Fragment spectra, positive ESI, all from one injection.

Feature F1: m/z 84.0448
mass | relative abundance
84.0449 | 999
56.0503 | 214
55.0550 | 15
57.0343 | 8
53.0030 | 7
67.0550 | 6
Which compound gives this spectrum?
Not annotated. tR 6.0 min. CE 30.

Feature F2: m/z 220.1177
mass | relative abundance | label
90.0554 | 999 | C3H8NO2+
202.1074 | 322 | C9H16NO4+ (H2O lost)
184.0969 | 240 | C9H14NO3+ (2 H2O lost)
220.1175 | 239 | C9H18NO5+ precursor
116.0344 | 168 | C4H6NO3+ (*C(=O)NCCC(=O)O)
203.1022 | 125 | 
175.0866 | 117 | 
103.0757 | 97 | C5H11O2+ (*C(O)C(C)(C)CO)
104.1073 | 92 | 
72.0450 | 79 | C3H6NO+
124.0758 | 68 | C7H10NO+ (C2H8O4 lost)
142.0862 | 58 | C7H12NO2+ (C2H6O3 lost)
85.0652 | 51 | C5H9O+
98.0239 | 39 | C4H4NO2+
69.0706 | 32 | C5H9+
174.1127 | 29 | C8H16NO3+ (CH2O2 lost)
162.0756 | 29 | 
166.0865 | 29 | C9H12NO2+ (3 H2O lost)
Which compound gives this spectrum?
pantothenic acid, C9H17NO5, [M+H]+, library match (level 2). SMILES CC(C)(CO)C(O)C(=O)NCCC(=O)O. Belongs to Organic oxygen compounds > Organooxygen compounds. tR 6.0 min. CE 30.

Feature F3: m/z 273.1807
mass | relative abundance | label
214.1073 | 999 | C10H16NO4+ (C3H9N lost)
273.1807 | 551 | C13H25N2O4+ precursor
156.0417 | 75 | 
60.0815 | 64 | C3H10N+
215.1103 | 62 | 
102.0552 | 42 | C4H8NO2+
113.0599 | 40 | 
196.0970 | 35 | 
171.0892 | 33 | 
186.1130 | 32 | 
154.0863 | 29 | 
86.0610 | 22 | 
86.0972 | 22 | 
Identity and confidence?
Ion formula probably C13H25N2O4+. tR 6.0 min. CE 30.

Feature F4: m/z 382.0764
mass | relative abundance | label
206.0447 | 999 | C10H8NO4+
207.0480 | 75 | 
178.0498 | 55 | C9H8NO3+
85.0289 | 37 | 
220.1177 | 28 | 
113.0235 | 21 | 
131.0337 | 21 | 
Which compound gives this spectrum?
C16H16NO10+; most likely C16H15NO10 as [M+H]+. No structure assigned. Likely class: Organooxygen compounds. tR 6.0 min. CE 30.

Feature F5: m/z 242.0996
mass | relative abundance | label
242.0999 | 999 | C9H17NNaO5+ precursor
112.0372 | 113 | C3H7NNaO2+
224.0892 | 109 | C9H15NNaO4+ (H2O lost)
153.0522 | 93 | C6H10NaO3+ (C3H7NO2 lost)
184.0435 | 13 | 
171.0629 | 12 | C6H12NaO4+ (C3H5NO lost)
86.0969 | 11 | 
225.0920 | 11 | 
197.1281 | 10 | 
194.0796 | 8 | C8H13NNaO3+ (CH4O2 lost)
84.0450 | 7 | 
What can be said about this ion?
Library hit: pantothenic acid; C9H17NO5; [M+Na]+; CC(C)(CO)C(O)C(=O)NCCC(=O)O. Belongs to Organic oxygen compounds > Organooxygen compounds. tR 6.0 min. CE 30.

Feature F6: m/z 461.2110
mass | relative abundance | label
242.0998 | 999 | C9H17NNaO5+
243.1033 | 59 | 
112.0370 | 37 | 
224.0891 | 34 | 
153.0524 | 29 | 
Best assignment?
Composition C18H34N2NaO10+; not identified further. tR 6.0 min. CE 30.

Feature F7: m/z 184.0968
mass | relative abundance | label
184.0967 | 999 | C9H14NO3+ precursor
124.0758 | 557 | C7H10NO+ (C2H4O2 lost)
166.0862 | 178 | C9H12NO2+ (H2O lost)
142.0861 | 155 | C7H12NO2+ (C2H2O lost)
95.0496 | 145 | C6H7O+ (C3H7NO2 lost)
131.9743 | 127 | 
113.9638 | 105 | 
149.0707 | 84 | 
167.0810 | 75 | 
84.9602 | 73 | 
117.9799 | 70 | 
86.0969 | 62 | C5H12N+ (C4H2O3 lost)
144.0652 | 61 | C6H10NO3+ (C3H4 lost)
69.0341 | 56 | C4H5O+
113.0600 | 52 | C6H9O2+ (C3H5NO lost)
159.9690 | 51 | 
137.0708 | 45 | 
114.9647 | 44 | 
What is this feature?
Composition C9H14NO3+; not identified further. tR 6.1 min. CE 30.

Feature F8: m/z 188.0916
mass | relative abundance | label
71.0498 | 999 | C4H7O+
88.0220 | 388 | 
188.0935 | 298 | C8H14NO4+ precursor
76.0398 | 291 | C2H6NO2+
142.0862 | 176 | C7H12NO2+ (CH2O2 lost)
113.0601 | 170 | C6H9O2+ (C2H5NO2 lost)
142.1227 | 161 | 
160.0967 | 150 | C7H14NO3+ (CO lost)
170.0812 | 138 | C8H12NO3+ (H2O lost)
96.0447 | 104 | C5H6NO+ (C3H8O3 lost)
146.0602 | 103 | 
86.0970 | 89 | C5H12N+
83.0860 | 84 | C6H11+
115.0393 | 71 | C5H7O3+ (C3H7NO lost)
131.0706 | 71 | C6H11O3+ (C2H3NO lost)
84.0450 | 64 | C4H6NO+
67.0549 | 64 | C5H7+
72.0815 | 53 | C4H10N+
What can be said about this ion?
Composition C8H14NO4+; not identified further. Likely class: Carboxylic acids and derivatives. tR 6.1 min. CE 30.

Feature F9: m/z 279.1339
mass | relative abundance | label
149.0233 | 999 | C8H5O3+
57.0707 | 271 | C4H9+
150.0267 | 52 | 
167.0338 | 22 | 
What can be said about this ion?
Composition C14H19N2O4+; not identified further. tR 6.1 min. CE 30.

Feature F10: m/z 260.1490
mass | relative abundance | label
214.1437 | 999 | C11H20NO3+ (CH2O2 lost)
128.0706 | 185 | C6H10NO2+
196.1326 | 107 | C11H18NO2+ (CH2O2 + H2O lost)
260.1492 | 107 | C12H22NO5+ precursor
86.0968 | 87 | C5H12N+
215.1469 | 69 | 
242.1523 | 50 | 
132.1018 | 49 | C6H14NO2+
197.1269 | 40 | 
140.0706 | 33 | 
185.1535 | 29 | 
84.0450 | 29 | 
129.0546 | 20 | 
84.0813 | 20 | 
What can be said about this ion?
C12H22NO5+; most likely C12H21NO5 as [M+H]+. No structure assigned. Likely class: Carboxylic acids and derivatives. tR 6.1 min. CE 30.

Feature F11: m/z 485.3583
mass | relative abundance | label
102.0917 | 999 | C5H12NO+
485.3586 | 995 | C26H49N2O6+ precursor
184.1697 | 860 | C11H22NO+
385.2697 | 240 | C20H37N2O5+
302.1960 | 214 | C15H28NO5+
202.1077 | 87 | C9H16NO4+
185.1733 | 61 | 
128.1070 | 57 | C7H14NO+
84.0813 | 48 | C5H10N+
123.1169 | 48 | C9H15+
345.2392 | 44 | C17H33N2O5+
53.9295 | 39 | 
386.2732 | 34 | 
103.0950 | 24 | 
162.0760 | 21 | 
Annotation?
C26H49N2O6+; most likely C26H48N2O6 as [M+H]+. No structure assigned. Likely class: Piperidines. tR 6.1 min. CE 30.
Possible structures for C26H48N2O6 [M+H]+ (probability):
  CC1(C)CC(OC(=O)CCC(=O)OC2CC(C)(C)N(CCO)C(C)(C)C2)CC(C)(C)N1CCO 0.49
  CCON1C(C)(C)CC(OC(=O)CCC(=O)OC2CC(C)(C)N(OCC)C(C)(C)C2)CC1(C)C 0.05
  not listed 0.46

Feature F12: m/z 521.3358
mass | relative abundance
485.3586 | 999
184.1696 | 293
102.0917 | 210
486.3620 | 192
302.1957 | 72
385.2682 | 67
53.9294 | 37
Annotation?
Unknown. tR 6.1 min. CE 30.

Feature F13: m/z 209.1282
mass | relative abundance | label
209.1283 | 999 | C11H17N2O2+ precursor
191.1181 | 253 | C11H15N2O+ (H2O lost)
149.0597 | 141 | C9H9O2+ (C2H8N2 lost)
149.1070 | 63 | C9H13N2+ (C2H4O2 lost)
84.9602 | 59 | 
116.0708 | 58 | C5H10NO2+ (C6H7N lost)
143.9966 | 30 | 
120.0810 | 29 | C8H10N+ (C3H7NO2 lost)
181.0976 | 27 | C9H13N2O2+ (C2H4 lost)
70.0658 | 27 | C4H8N+
121.0319 | 21 | 
191.0817 | 21 | 
58.0658 | 19 | C3H8N+
150.0629 | 19 | 
102.9706 | 18 | 
149.0964 | 11 | C10H13O+ (CH4N2O lost)
164.1066 | 10 | C10H14NO+ (CH3NO lost)
163.0860 | 10 | 
Identity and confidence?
Composition C11H17N2O2+; not identified further. tR 6.2 min. CE 30.

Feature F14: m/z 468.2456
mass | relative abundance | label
70.0658 | 999 | C4H8N+
199.1079 | 742 | C9H15N2O3+
155.0813 | 593 | C7H11N2O2+
335.1709 | 582 | C16H23N4O4+
171.1126 | 430 | C8H15N2O2+
256.1286 | 322 | C11H18N3O4+
238.1180 | 270 | 
353.1818 | 267 | C16H25N4O5+
116.0710 | 225 | C5H10NO2+
181.0977 | 211 | C9H13N2O2+
252.1335 | 123 | 
84.0814 | 121 | C5H10N+
129.1019 | 113 | C6H13N2O+
217.1194 | 100 | C9H17N2O4+
227.1022 | 95 | C10H15N2O4+
127.0865 | 75 | C6H11N2O+
110.0719 | 73 | C5H8N3+
86.0968 | 70 | C5H12N+
Annotation?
C21H34N5O7+; most likely C21H33N5O7 as [M+H]+. No structure assigned. Likely class: Polypeptides. tR 6.2 min. CE 30.
Possible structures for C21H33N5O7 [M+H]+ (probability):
  CC(O)C(NC(=O)C1CCCN1C(=O)CNC(=O)C1CCCN1)C(=O)N1CCCC1C(=O)O (in silico) 0.19
  not listed 0.81

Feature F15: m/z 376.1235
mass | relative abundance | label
165.0547 | 999 | C9H9O3+
183.0654 | 459 | C9H11O4+
72.0815 | 92 | 
179.0576 | 70 | 
102.0915 | 67 | 
86.0971 | 62 | 
70.0658 | 61 | 
166.0580 | 47 | 
137.0598 | 39 | 
129.1024 | 39 | 
180.0656 | 38 | 
84.0814 | 20 | 
Annotation?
Composition C15H22NO10+; not identified further. Likely class: Organooxygen compounds. tR 6.2 min. CE 30.

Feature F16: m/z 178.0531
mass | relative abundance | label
75.0269 | 999 | C3H7S+
76.0399 | 299 | C2H6NO2+
146.9613 | 285 | 
103.0216 | 245 | C4H7OS+ (C2H5NO2 lost)
128.9509 | 192 | 
114.0373 | 186 | C5H8NS+ (CH2O2 + H2O lost)
153.9556 | 164 | 
88.0220 | 140 | C3H6NS+ (C3H6O3 lost)
137.0459 | 140 | 
178.0499 | 139 | 
155.9746 | 113 | 
135.9453 | 85 | 
132.0479 | 76 | C5H10NOS+ (CH2O2 lost)
55.9352 | 75 | 
86.0607 | 64 | C4H8NO+ (C2H4O2S lost)
125.9613 | 59 | 
145.0284 | 52 | 
121.0322 | 51 | C4H9O2S+ (C2H3NO lost)
Identity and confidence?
C6H12NO3S+; most likely C6H11NO3S as [M+H]+. No structure assigned. Likely class: Carboxylic acids and derivatives. tR 6.2 min. CE 30.

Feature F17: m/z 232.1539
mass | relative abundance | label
85.0289 | 999 | C4H5O2+
232.1541 | 343 | C11H22NO4+ precursor
173.0809 | 235 | C8H13O4+ (C3H9N lost)
60.0816 | 115 | C3H10N+
174.1275 | 69 | 
86.0323 | 30 | 
74.0605 | 26 | 
144.1019 | 21 | C7H14NO2+ (C4H8O2 lost)
86.0970 | 21 | 
What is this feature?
Lipid CAR 4:0 (C11H22NO4, [M]+), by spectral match. The spectrum gives chain length, not branching or attachment site. (acylcarnitine). tR 6.2 min. CE 30.

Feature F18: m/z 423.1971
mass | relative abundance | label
132.1020 | 999 | C6H14NO2+
86.0969 | 767 | C5H12N+
261.1445 | 342 | C11H21N2O5+
244.1178 | 212 | C11H18NO5+
198.1125 | 183 | C10H16NO3+
130.0499 | 108 | C5H8NO3+
84.0450 | 63 | C4H6NO+
239.9723 | 45 | 
133.1057 | 41 | 
87.1003 | 31 | 
84.0813 | 31 | 
262.1483 | 30 | 
70.0658 | 25 | 
85.0289 | 24 | 
Identity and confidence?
C17H31N2O10+; most likely C17H30N2O10 as [M+H]+. No structure assigned. Likely class: Carboxylic acids and derivatives. tR 6.3 min. CE 30.

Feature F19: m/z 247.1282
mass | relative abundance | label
132.1021 | 999 | C6H14NO2+
86.0970 | 913 | C5H12N+
88.0398 | 759 | C3H6NO2+
201.1237 | 538 | C9H17N2O3+ (CH2O2 lost)
166.0864 | 483 | C9H12NO2+ (CH7NO3 lost)
141.1022 | 338 | C7H13N2O+
187.1079 | 291 | C8H15N2O3+ (C2H4O2 lost)
212.0915 | 286 | C10H14NO4+ (H2O + NH3 lost)
171.0653 | 268 | C8H11O4+ (C2H8N2O lost)
231.0686 | 247 | 
107.0496 | 224 | C7H7O+
135.0441 | 174 | C8H7O2+
104.1074 | 137 | C5H14NO+
183.1133 | 121 | C9H15N2O2+ (CH2O2 + H2O lost)
153.0551 | 98 | C8H9O3+ (C2H10N2O2 lost)
184.0967 | 91 | C9H14NO3+ (CH5NO2 lost)
191.0706 | 80 | 
156.1021 | 41 | C8H14NO2+ (C2H5NO3 lost)
Which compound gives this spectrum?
C10H19N2O5+; most likely C10H18N2O5 as [M+H]+. No structure assigned. Likely class: Carboxylic acids and derivatives. tR 6.3 min. CE 30.
Possible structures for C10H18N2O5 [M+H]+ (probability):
  Asp-Ile, CCC(C)C(NC(=O)C(N)CC(=O)O)C(=O)O 0.09
  aspartylleucine, CC(C)CC(NC(=O)C(N)CC(=O)O)C(=O)O 0.04
  not listed 0.87

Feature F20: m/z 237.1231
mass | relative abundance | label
131.0857 | 999 | C10H11+
175.1232 | 748 | C11H15N2+ (CH2O3 lost)
148.1121 | 713 | C10H14N+ (C2H3NO3 lost)
158.0965 | 112 | C11H12N+ (CH5NO3 lost)
84.0813 | 105 | C5H10N+
222.1403 | 92 | 
177.0546 | 72 | C10H9O3+ (C2H8N2 lost)
94.0655 | 63 | C6H8N+
176.1073 | 62 | C11H14NO+ (CH3NO2 lost)
91.0548 | 55 | C7H7+
132.0892 | 53 | 
176.1262 | 50 | 
107.0859 | 47 | C8H11+
82.0658 | 47 | C5H8N+
219.1129 | 45 | C12H15N2O2+ (H2O lost)
120.0808 | 44 | C8H10N+
149.1159 | 39 | 
172.9774 | 36 | 
Best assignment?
Composition C12H17N2O3+; not identified further. tR 6.3 min. CE 30.

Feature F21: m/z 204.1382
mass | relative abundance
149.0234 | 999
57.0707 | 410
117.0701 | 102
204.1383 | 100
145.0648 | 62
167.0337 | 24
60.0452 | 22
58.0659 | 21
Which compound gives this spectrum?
No confident match or formula. tR 6.3 min. CE 30.

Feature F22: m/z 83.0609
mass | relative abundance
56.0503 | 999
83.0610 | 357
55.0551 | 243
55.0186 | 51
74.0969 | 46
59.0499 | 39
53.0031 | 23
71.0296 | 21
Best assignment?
No confident match or formula. tR 6.3 min. CE 30.

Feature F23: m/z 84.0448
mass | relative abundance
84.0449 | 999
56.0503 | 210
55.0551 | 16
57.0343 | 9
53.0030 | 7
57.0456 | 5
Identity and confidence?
Not annotated. tR 6.4 min. CE 30.

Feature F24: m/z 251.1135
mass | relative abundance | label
137.0459 | 999 | C5H5N4O+
251.1147 | 196 | C11H15N4O3+ precursor
193.0858 | 134 | 
69.0706 | 104 | C5H9+
97.0653 | 86 | C6H9O+
152.0468 | 73 | 
104.1077 | 25 | 
158.0815 | 22 | 
121.1016 | 21 | 
Annotation?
C11H15N4O3+; most likely C11H14N4O3 as [M+H]+. No structure assigned. tR 6.4 min. CE 30.
Possible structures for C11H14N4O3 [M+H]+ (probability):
  O=C(O)CCCCCn1cnc2c(=O)[nH]cnc21 (in silico) 0.18
  Aristeromycin M, CC1CC(n2cnc3c(=O)[nH]cnc32)C(O)C1O 0.06
  not listed 0.76

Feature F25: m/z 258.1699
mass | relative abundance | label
258.1699 | 999 | C13H24NO4+ precursor
58.0659 | 859 | C3H8N+
123.1170 | 367 | C9H15+
199.0535 | 258 | 
72.0814 | 80 | C4H10N+
140.1433 | 77 | C9H18N+
60.0816 | 64 | C3H10N+
84.0814 | 59 | C5H10N+
86.0972 | 48 | C5H12N+
81.0704 | 44 | C6H9+
185.1535 | 39 | C11H21O2+ (C2H3NO2 lost)
127.0502 | 27 | 
140.0679 | 27 | 
153.0484 | 25 | 
Annotation?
C13H24NO4+; most likely C13H23NO4 as [M+H]+. No structure assigned. tR 6.4 min. CE 30.
Possible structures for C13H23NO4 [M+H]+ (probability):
  4-oxo-4-(2,2,6,6-tetramethylpiperidin-4-yl)oxybutanoic acid, CC1(C)CC(OC(=O)CCC(=O)O)CC(C)(C)N1 0.39
  COC(=O)CC(=O)OC1CC(C)(C)NC(C)(C)C1 0.07
  not listed 0.54

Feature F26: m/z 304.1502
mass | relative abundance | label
86.0969 | 999 | C5H12N+
132.1020 | 524 | C6H14NO2+
145.0608 | 364 | C5H9N2O3+
143.1180 | 342 | C7H15N2O+
240.1343 | 263 | C11H18N3O3+ (CH2O2 + H2O lost)
173.0558 | 217 | C6H9N2O4+
127.0504 | 211 | C5H7N2O2+
189.1236 | 163 | C8H17N2O3+
172.0716 | 160 | C6H10N3O3+
70.0294 | 154 | C3H4NO+
70.0658 | 133 | C4H8N+
100.0397 | 59 | C4H6NO2+
155.0449 | 45 | C6H7N2O3+
74.0243 | 39 | 
171.1129 | 37 | 
99.0556 | 35 | 
117.0662 | 34 | 
69.0706 | 34 | 
Identity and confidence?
C12H22N3O6+; most likely C12H21N3O6 as [M+H]+. No structure assigned. Likely class: Polypeptides. tR 6.4 min. CE 30.
Possible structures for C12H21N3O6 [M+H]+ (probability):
  Asp-Gly-Leu, CC(C)CC(NC(=O)CNC(=O)C(N)CC(=O)O)C(=O)O 0.16
  Asp-Gly-Ile, CCC(C)C(NC(=O)CNC(=O)C(N)CC(=O)O)C(=O)O 0.09
  not listed 0.75

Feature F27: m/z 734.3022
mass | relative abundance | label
129.1023 | 999 | C6H13N2O+
226.1186 | 359 | C10H16N3O3+
70.0658 | 168 | C4H8N+
244.1290 | 158 | C10H18N3O4+
213.0870 | 151 | C9H13N2O4+
362.1379 | 136 | 
84.0813 | 135 | C5H10N+
209.0923 | 47 | C10H13N2O3+
185.0920 | 45 | C8H13N2O3+
265.0850 | 42 | 
88.0397 | 37 | 
355.1607 | 31 | 
130.1062 | 29 | 
337.1501 | 26 | 
227.0659 | 23 | 
Which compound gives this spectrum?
Composition C29H48N7O13S+; not identified further. Likely class: Polypeptides. tR 6.5 min. CE 30.

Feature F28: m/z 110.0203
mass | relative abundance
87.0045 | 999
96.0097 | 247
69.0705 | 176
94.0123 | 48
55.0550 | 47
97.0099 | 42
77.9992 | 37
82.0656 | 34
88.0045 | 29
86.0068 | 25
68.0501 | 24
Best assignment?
No annotation. tR 6.5 min. CE 30.

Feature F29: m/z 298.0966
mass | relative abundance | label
136.0618 | 999 | C5H6N5+ protonated adenine
137.0664 | 31 | 
61.0114 | 29 | C2H5S+
145.0318 | 27 | C6H9O2S+
Identity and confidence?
Putatively 5'-methylthioadenosine (C11H15N5O3S, [M+H]+): CSCC1OC(n2cnc3c(N)ncnc32)C(O)C1O. Compound class: Nucleosides, nucleotides, and analogues > 5-deoxyribonucleosides. tR 6.5 min. CE 30.

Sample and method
Source: Mus musculus
Acquired on: Thermo Q Exactive Orbitrap
Sample: material: kidney; strain: C57BL/6; time: day 21 after surgery; treatment: sham surgery; method: positive mode
Study: The metabolomic resetting effect of FG4592 in AKI to CKD transition-day 21
